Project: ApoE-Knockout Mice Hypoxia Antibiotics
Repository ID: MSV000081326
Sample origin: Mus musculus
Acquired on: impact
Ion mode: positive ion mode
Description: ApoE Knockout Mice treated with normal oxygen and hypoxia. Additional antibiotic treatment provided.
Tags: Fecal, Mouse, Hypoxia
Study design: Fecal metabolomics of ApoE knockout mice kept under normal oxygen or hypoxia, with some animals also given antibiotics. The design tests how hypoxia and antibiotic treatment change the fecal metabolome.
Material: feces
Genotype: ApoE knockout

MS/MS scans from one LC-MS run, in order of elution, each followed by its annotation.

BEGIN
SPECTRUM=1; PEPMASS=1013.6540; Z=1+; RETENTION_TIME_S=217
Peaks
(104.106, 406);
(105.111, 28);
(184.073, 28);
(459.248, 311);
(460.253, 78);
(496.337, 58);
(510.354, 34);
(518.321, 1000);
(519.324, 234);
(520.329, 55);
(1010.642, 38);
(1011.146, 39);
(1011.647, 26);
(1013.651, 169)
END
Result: The ion is C48H100N2NaO14P2+. Likely class: Glycerophospholipids.
Annotated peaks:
- m/z 104.106 C5H14NO+

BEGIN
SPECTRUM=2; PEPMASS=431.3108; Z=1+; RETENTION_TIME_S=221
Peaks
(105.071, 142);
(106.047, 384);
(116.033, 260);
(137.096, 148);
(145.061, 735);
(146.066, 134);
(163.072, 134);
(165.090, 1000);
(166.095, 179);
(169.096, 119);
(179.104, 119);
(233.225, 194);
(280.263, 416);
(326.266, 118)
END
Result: Likely formula C22H42N2O6 ([M+H]+, ion C22H43N2O6+). Likely class: Carboxylic acids and derivatives.
Structure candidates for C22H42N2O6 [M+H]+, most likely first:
- N-3-hydroxy-13-methyl-hexadecanoyl glycyl-serine, CC(C)CCCCCCCCCCCC(O)CC(=O)NCC(=O)NC(CO)C(=O)O (0.30)
- CCCC(C)CCCCCCCCCC(O)CC(=O)NCC(=O)NC(CO)C(=O)O (0.07)
- CCCCCCCCCCCCCCC(O)CC(=O)NCC(=O)NC(CO)C(=O)O (in silico) (0.07)
- none of these (0.56)
Annotated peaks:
- m/z 116.033 C4H6NO3+
- m/z 137.096 C9H13O+
- m/z 145.061 C5H9N2O3+
- m/z 165.090 C10H13O2+
- m/z 169.096 C8H13N2O2+
- m/z 233.225 C17H29+
- m/z 280.263 C18H34NO+

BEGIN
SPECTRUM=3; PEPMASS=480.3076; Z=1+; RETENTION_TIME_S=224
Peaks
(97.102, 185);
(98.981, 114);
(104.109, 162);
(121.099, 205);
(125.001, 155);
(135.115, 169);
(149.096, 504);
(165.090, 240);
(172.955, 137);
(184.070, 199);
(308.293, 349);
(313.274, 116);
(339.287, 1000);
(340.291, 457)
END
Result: The ion is C23H47NO7P+. Likely class: Glycerophospholipids.
Annotated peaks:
- m/z 135.115 C10H15+
- m/z 149.096 C10H13O+
- m/z 165.090 C10H13O2+
- m/z 308.293 C20H38NO+
- m/z 313.274 C22H35N+•
- m/z 339.287 C21H39O3+

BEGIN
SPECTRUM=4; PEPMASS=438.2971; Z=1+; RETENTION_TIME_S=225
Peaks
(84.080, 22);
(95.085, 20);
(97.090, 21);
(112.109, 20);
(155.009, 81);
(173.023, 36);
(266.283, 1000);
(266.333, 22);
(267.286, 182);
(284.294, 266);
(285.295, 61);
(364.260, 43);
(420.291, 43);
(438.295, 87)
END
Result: Level 3: C21H44NO6P | [M+H]+ | LPE O-16:1 or isomer. Compound class: ether lysophosphatidylethanolamine.
Annotated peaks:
- m/z 84.080 C5H10N+
- m/z 95.085 C7H11+
- m/z 155.009 C3H8O5P+
- m/z 266.283 C18H36N+
- m/z 284.294 C18H38NO+
- m/z 364.260 C18H39NO4P+ (C3H6O2 lost)
- m/z 438.295 precursor

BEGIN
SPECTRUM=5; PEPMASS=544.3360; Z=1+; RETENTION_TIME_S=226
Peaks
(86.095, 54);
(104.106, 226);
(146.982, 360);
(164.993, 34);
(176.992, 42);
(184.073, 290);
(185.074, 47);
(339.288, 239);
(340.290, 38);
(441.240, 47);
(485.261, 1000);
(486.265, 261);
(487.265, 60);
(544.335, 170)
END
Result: Likely formula C26H52NO7P ([M+Na]+, ion C26H52NNaO7P+). Likely class: Glycerophospholipids.
Annotated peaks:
- m/z 86.095 C5H12N+
- m/z 104.106 C5H14NO+
- m/z 146.982 C2H5NaO4P+
- m/z 176.992 C3H7NaO5P+
- m/z 339.288 C21H39O3+
- m/z 485.261 C23H43NaO7P+ (C3H9N lost)
- m/z 544.335 precursor

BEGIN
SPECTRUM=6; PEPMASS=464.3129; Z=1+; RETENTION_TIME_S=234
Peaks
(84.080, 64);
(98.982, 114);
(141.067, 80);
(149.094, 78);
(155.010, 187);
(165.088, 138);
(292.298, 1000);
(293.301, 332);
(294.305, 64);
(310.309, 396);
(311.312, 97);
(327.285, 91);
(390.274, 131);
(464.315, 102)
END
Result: Likely formula C23H46NO6P ([M+H]+, ion C23H47NO6P+). Likely class: Glycerophospholipids.
Structure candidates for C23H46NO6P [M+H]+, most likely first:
- CCCCCC=CCC=CCCCCCCCCNCCOP(=O)(O)OCC(O)CO (in silico) (0.14)
- none of these (0.86)
Annotated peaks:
- m/z 84.080 C5H10N+
- m/z 141.067 C4H14O3P+
- m/z 155.010 C3H8O5P+
- m/z 292.298 C20H38N+
- m/z 310.309 C20H40NO+
- m/z 390.274 C20H41NO4P+ (C3H6O2 lost)
- m/z 464.315 precursor

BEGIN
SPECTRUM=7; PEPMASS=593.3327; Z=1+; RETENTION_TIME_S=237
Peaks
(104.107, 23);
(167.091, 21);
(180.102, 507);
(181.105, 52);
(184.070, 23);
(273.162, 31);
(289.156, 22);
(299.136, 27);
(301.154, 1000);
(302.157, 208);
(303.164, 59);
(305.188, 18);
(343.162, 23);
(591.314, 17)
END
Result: The ion is C33H45N4O6+. Likely class: Tetrapyrroles and derivatives.
Annotated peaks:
- m/z 180.102 C10H14NO2+
- m/z 301.154 C17H21N2O3+
- m/z 303.164 C12H23N4O5+

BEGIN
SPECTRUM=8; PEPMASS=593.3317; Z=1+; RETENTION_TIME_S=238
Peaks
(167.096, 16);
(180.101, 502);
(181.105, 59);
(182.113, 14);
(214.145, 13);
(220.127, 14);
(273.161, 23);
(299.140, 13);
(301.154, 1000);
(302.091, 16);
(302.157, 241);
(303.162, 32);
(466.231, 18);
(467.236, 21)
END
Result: The ion is C33H45N4O6+. Likely class: Tetrapyrroles and derivatives.
Annotated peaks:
- m/z 180.101 C10H14NO2+
- m/z 301.154 C17H21N2O3+

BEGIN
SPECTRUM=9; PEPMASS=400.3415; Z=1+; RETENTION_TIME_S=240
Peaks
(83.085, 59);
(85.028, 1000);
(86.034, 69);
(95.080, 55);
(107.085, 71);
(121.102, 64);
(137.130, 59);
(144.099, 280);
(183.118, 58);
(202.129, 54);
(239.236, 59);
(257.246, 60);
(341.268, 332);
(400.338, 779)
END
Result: The ion is C23H46NO4+.
Annotated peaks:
- m/z 83.085 C6H11+
- m/z 85.028 C4H5O2+
- m/z 107.085 C8H11+
- m/z 239.236 C16H31O+
- m/z 257.246 C16H33O2+
- m/z 341.268 C20H37O4+ (C3H9N lost)
- m/z 400.338 precursor

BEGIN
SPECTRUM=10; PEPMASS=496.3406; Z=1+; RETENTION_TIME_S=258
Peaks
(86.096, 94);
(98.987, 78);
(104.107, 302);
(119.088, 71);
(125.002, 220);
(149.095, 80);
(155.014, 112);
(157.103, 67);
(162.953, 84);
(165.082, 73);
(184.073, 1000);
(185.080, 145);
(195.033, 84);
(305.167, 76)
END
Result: The ion is C24H51NO7P+.
Annotated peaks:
- m/z 86.096 C5H12N+
- m/z 104.107 C5H14NO+
- m/z 149.095 C10H13O+
- m/z 184.073 C5H15NO4P+
- m/z 185.080 C9H13O4+

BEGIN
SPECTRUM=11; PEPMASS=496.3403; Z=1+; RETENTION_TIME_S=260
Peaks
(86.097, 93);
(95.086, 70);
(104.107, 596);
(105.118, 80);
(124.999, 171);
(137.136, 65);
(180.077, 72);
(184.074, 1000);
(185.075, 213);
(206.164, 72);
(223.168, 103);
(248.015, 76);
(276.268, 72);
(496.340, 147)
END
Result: Lipid: LPC 16:0 (C24H50NO7P, [M+H]+). The spectrum gives chain length, not branching or attachment site.
Annotated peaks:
- m/z 104.107 C5H14NO+
- m/z 124.999 C2H6O4P+
- m/z 180.077 C6H15NO3P+
- m/z 223.168 C14H23O2+
- m/z 496.340 precursor

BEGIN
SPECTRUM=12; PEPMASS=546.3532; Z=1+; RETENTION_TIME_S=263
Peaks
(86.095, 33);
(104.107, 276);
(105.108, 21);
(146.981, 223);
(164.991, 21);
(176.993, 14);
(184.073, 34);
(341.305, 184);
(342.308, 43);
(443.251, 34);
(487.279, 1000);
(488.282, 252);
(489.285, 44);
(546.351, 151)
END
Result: Lipid LPC 18:0 (C26H54NO7P, [M+Na]+), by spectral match.
Annotated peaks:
- m/z 86.095 C5H12N+
- m/z 104.107 C5H14NO+
- m/z 146.981 C2H5NaO4P+
- m/z 341.305 C21H41O3+
- m/z 487.279 C23H45NaO7P+ (C3H9N lost)
- m/z 546.351 precursor

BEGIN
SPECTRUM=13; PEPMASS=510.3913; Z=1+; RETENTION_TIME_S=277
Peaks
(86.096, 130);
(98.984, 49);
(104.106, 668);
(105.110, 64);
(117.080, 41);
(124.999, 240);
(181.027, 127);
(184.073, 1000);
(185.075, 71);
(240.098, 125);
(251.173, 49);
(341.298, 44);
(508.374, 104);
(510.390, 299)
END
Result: [M+H]+ of C26H56NO6P. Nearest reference: LPC O-18:0; the fit is partial. Branching and the place of the chain on the backbone are not determined.
Annotated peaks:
- m/z 104.106 C5H14NO+
- m/z 124.999 C2H6O4P+
- m/z 184.073 C5H15NO4P+
- m/z 240.098 C8H19NO5P+
- m/z 510.390 precursor

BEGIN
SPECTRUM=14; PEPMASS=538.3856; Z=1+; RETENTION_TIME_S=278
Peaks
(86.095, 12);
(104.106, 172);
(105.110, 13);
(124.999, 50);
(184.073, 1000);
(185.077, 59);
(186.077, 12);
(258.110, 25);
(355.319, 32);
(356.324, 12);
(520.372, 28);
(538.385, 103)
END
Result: LPC 19:0, C27H56NO7P, [M+H]+; lysophosphatidylcholine by its class-specific fragments. Branching and the place of the chain on the backbone are not determined.
Annotated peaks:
- m/z 104.106 C5H14NO+
- m/z 124.999 C2H6O4P+
- m/z 184.073 C5H15NO4P+
- m/z 538.385 precursor

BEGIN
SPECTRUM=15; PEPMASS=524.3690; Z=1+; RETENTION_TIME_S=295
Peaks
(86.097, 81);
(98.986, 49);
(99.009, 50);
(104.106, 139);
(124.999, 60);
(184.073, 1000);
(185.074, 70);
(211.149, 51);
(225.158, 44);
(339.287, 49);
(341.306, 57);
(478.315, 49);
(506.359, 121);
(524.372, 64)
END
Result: [M+H]+ of LPC 18:0, C26H54NO7P (rule-based lipid annotation). Branching and the place of the chain on the backbone are not determined.
Annotated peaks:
- m/z 104.106 C5H14NO+
- m/z 124.999 C2H6O4P+
- m/z 184.073 C5H15NO4P+
- m/z 339.287 C21H39O3+
- m/z 506.359 C26H53NO6P+ (H2O lost)
- m/z 524.372 precursor

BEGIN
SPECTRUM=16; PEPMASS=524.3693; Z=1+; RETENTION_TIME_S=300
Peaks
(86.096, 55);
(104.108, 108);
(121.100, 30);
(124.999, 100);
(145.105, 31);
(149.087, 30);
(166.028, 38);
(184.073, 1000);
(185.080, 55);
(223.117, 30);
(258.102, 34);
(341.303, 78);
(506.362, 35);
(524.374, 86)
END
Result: The ion is C26H55NO7P+. Likely class: Glycerophospholipids.
Annotated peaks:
- m/z 86.096 C5H12N+
- m/z 124.999 C2H6O4P+
- m/z 184.073 C5H15NO4P+
- m/z 185.080 C9H13O4+
- m/z 341.303 C21H41O3+
- m/z 524.374 precursor

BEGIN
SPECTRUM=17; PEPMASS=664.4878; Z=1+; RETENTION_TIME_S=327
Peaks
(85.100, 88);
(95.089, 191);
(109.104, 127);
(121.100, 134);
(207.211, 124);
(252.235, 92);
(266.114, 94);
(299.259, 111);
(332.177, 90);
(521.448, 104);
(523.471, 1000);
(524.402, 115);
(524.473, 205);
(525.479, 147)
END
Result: phosphatidylethanolamine; PE 30:0; C35H70NO8P; [M+H]+. Only the total of carbons and double bonds is known.
Annotated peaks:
- m/z 121.100 C9H13+
- m/z 207.211 C15H27+
- m/z 266.114 C10H21NO5P+
- m/z 299.259 C21H33N+•
- m/z 523.471 C33H63O4+

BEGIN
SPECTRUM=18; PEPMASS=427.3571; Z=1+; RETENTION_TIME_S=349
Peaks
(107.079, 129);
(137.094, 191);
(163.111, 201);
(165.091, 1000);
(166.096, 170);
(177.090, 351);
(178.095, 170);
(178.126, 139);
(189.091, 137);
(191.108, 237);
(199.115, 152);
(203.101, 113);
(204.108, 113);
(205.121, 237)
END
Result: The ion is C29H47O2+. Likely class: Prenol lipids.
Structure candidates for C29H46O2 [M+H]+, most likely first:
- Cc1c(C)c2c(c(C)c1O)CCC(C)(CCCC(C)CC=CC(C)C=CCC(C)C)O2 (0.08)
- CC(C)=CCCC(C)=CCCC(C)CCCC1(C)CCc2c(C)c(O)c(C)c(C)c2O1 (0.07)
- none of these (0.85)
Annotated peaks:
- m/z 163.111 C11H15O+
- m/z 165.091 C10H13O2+
- m/z 177.090 C11H13O2+
- m/z 205.121 C13H17O2+

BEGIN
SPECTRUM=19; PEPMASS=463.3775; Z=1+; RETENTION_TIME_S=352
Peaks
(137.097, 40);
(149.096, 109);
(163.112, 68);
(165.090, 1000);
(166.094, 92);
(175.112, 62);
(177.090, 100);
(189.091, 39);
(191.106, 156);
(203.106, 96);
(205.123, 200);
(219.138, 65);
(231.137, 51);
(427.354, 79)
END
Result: Likely formula C29H50O4 ([M+H]+, ion C29H51O4+). Likely class: Prenol lipids.
Structure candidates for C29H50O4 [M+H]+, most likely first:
- Cc1c(C)c2c(c(C)c1O)CCC(C)(CCCC(C)CCCC(C)(O)CCCC(C)(C)O)O2 (0.22)
- Cc1c(C)c2c(c(C)c1O)CCC(C)(CCCC(C)CC(O)CC(C)CCCC(C)(C)O)O2 (0.05)
- CC1=C(C)C(=O)C(CCC(C)(O)CCCC(C)CCCC(C)CCCC(C)CO)=C(C)C1=O (0.04)
- none of these (0.69)
Annotated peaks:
- m/z 149.096 C10H13O+
- m/z 163.112 C11H15O+
- m/z 165.090 C10H13O2+
- m/z 175.112 C12H15O+
- m/z 177.090 C11H13O2+
- m/z 191.106 C12H15O2+
- m/z 203.106 C13H15O2+
- m/z 219.138 C14H19O2+
- m/z 231.137 C15H19O2+
- m/z 427.354 C29H47O2+ (2 H2O lost)

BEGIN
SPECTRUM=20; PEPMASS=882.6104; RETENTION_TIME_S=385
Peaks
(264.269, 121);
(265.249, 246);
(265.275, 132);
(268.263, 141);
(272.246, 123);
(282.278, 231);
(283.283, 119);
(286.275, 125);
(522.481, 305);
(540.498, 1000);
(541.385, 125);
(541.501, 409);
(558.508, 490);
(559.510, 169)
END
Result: Unassigned.

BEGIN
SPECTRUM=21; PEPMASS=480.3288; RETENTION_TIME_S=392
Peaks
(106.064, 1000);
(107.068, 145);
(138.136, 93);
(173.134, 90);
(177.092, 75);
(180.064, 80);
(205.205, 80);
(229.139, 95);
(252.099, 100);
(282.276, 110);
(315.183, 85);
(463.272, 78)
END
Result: No annotation.

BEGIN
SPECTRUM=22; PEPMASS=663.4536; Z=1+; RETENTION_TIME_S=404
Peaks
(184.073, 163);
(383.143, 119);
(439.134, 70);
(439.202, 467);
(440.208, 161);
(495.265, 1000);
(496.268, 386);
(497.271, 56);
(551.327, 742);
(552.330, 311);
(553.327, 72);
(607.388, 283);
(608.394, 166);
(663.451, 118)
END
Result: Level 3: C42H63O4P | [M+H]+ | Tris(2,4-di-tert-butylphenyl)phosphate or isomer | c1(OP(=O)(Oc2ccc(C(C)(C)C)cc2C(C)(C)C)Oc2ccc(C(C)(C)C)cc2C(C)(C)C)ccc(C(C)(C)C)cc1C(C)(C)C. (Organic acids and derivatives > Organic phosphoric acids and derivatives).
Annotated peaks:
- m/z 439.202 C26H32O4P+
- m/z 495.265 C30H40O4P+
- m/z 551.327 C34H48O4P+
- m/z 607.388 C38H56O4P+ (C4H8 lost)
- m/z 608.394 C38H57O4P+•
- m/z 663.451 precursor

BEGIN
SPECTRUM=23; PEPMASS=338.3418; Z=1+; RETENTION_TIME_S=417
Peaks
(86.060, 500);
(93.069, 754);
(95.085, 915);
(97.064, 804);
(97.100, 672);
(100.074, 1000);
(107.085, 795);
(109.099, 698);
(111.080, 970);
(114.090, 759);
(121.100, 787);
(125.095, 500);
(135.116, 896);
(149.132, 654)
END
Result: Likely formula C22H43NO ([M+H]+, ion C22H44NO+). Likely class: Fatty Acyls.
Annotated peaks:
- m/z 86.060 C4H8NO+
- m/z 93.069 C7H9+
- m/z 95.085 C7H11+
- m/z 97.064 C6H9O+
- m/z 100.074 C5H10NO+
- m/z 107.085 C8H11+
- m/z 111.080 C7H11O+
- m/z 114.090 C6H12NO+
- m/z 125.095 C8H13O+
- m/z 135.116 C10H15+
- m/z 149.132 C11H17+

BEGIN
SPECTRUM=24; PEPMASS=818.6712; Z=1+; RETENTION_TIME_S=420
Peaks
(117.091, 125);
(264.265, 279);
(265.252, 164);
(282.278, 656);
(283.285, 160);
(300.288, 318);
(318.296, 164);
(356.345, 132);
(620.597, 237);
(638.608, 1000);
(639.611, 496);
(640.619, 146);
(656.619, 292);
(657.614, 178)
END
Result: Likely formula C46H91NO10 ([M+H]+, ion C46H92NO10+).
Annotated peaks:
- m/z 117.091 C6H13O2+
- m/z 265.252 C18H33O+
- m/z 282.278 C18H36NO+
- m/z 300.288 C18H38NO2+
- m/z 620.597 C40H78NO3+
- m/z 638.608 C40H80NO4+
- m/z 640.619 C40H82NO4+
- m/z 656.619 C40H82NO5+
- m/z 657.614 C44H81O3+

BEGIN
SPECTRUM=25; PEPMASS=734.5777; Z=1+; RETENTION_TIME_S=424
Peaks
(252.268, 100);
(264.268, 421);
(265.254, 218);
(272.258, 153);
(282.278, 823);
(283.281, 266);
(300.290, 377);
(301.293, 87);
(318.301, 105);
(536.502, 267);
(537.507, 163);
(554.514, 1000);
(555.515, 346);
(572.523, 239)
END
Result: Likely formula C40H79NO10 ([M+H]+, ion C40H80NO10+). Likely class: Sphingolipids.
Annotated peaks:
- m/z 252.268 C17H34N+
- m/z 264.268 C18H34N+
- m/z 272.258 C16H34NO2+
- m/z 282.278 C18H36NO+
- m/z 536.502 C34H66NO3+
- m/z 554.514 C34H68NO4+
- m/z 572.523 C34H70NO5+

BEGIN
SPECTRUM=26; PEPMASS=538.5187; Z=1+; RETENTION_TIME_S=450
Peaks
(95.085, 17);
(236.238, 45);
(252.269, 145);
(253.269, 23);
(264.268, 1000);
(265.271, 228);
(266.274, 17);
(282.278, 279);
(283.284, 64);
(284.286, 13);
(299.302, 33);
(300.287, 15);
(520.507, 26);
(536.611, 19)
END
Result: Lipid: Cer 18:1;O2/16:0 (C34H67NO3, [M+H]+).
Annotated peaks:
- m/z 264.268 C18H34N+
- m/z 282.278 C18H36NO+

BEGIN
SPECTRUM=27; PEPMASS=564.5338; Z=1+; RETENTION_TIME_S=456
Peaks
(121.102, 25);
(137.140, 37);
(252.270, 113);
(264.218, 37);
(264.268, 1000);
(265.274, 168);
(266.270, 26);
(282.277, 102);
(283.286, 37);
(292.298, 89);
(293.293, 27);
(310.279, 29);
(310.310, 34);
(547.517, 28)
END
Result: Cer 18:1;O2/18:1, C36H69NO3, [M+H]+; ceramide by its class-specific fragments. Double-bond positions are not determined.
Annotated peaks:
- m/z 264.268 C18H34N+
- m/z 282.277 C18H36NO+
- m/z 292.298 C20H38N+

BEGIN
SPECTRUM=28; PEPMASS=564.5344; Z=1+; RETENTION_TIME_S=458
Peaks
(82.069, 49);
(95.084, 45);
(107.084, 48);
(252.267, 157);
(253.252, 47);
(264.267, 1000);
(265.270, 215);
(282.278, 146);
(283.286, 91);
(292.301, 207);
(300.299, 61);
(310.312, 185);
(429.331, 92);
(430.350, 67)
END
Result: Head-group and chain ions give ceramide: Cer 18:1;O2/18:1, C36H69NO3, [M+H]+. Double-bond positions are not determined.
Annotated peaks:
- m/z 252.267 C17H34N+
- m/z 253.252 C17H33O+
- m/z 264.267 C18H34N+
- m/z 282.278 C18H36NO+

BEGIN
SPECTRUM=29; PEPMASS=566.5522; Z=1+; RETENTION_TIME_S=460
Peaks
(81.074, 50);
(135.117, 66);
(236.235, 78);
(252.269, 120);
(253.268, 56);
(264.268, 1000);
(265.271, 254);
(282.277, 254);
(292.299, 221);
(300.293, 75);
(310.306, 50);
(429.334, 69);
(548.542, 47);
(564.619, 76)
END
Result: Fragments are those of a ceramide. Mass fits Cer 18:1;O2/18:0, C36H71NO3, as [M+H]+. Double-bond positions are not determined.
Annotated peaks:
- m/z 135.117 C10H15+
- m/z 236.235 C16H30N+
- m/z 252.269 C17H34N+
- m/z 264.268 C18H34N+
- m/z 282.277 C18H36NO+
- m/z 292.299 C20H38N+

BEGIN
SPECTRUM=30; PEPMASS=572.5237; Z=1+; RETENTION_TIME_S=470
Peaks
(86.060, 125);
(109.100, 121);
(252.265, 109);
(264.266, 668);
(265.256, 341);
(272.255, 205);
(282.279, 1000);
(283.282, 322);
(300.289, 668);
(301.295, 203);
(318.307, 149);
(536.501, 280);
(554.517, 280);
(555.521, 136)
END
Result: Likely formula C34H69NO5 ([M+H]+, ion C34H70NO5+).
Annotated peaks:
- m/z 86.060 C4H8NO+
- m/z 264.266 C18H34N+
- m/z 282.279 C18H36NO+
- m/z 300.289 C18H38NO2+
- m/z 536.501 C34H66NO3+ (2 H2O lost)
